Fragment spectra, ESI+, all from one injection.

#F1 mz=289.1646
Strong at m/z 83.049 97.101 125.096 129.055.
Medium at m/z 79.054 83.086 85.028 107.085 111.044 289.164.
Ion formula C14H25O6+; adduct and structure open. It comes off at 2.6 min.
Assigned peaks: m/z 79.054 C6H7+ | m/z 83.049 C5H7O+ | m/z 83.086 C6H11+ | m/z 85.028 C4H5O2+ | m/z 97.101 C7H13+ | m/z 107.085 C8H11+ | m/z 111.044 C6H7O2+ | m/z 129.055 C6H9O3+ | m/z 289.164 precursor

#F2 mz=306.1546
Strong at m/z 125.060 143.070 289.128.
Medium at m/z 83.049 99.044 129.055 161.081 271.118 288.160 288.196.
Best ion formula, uncertain: C13H24NO7+. It comes off at 2.7 min.
Assigned peaks: m/z 83.049 C5H7O+ | m/z 99.044 C5H7O2+ | m/z 125.060 C7H9O2+ | m/z 129.055 C6H9O3+ | m/z 143.070 C7H11O3+ | m/z 161.081 C7H13O4+ | m/z 271.118 C13H19O6+ | m/z 289.128 C13H21O7+

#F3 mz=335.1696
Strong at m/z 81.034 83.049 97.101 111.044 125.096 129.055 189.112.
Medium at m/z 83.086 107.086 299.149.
Ion C15H27O8+, likely [M+H]+ of C15H26O8; structure open. It comes off at 2.5 min.
Assigned peaks: m/z 81.034 C5H5O+ | m/z 83.049 C5H7O+ | m/z 83.086 C6H11+ | m/z 97.101 C7H13+ | m/z 107.086 C8H11+ | m/z 111.044 C6H7O2+ | m/z 129.055 C6H9O3+ | m/z 189.112 C9H17O4+ | m/z 299.149 C15H23O6+

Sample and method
Species named by the depositors: Homo sapiens
Acquired on: Q Exactive
Sample: material: surface swab; setting: house; extract: ethanol
Title: Homechem LCMS data
Accession: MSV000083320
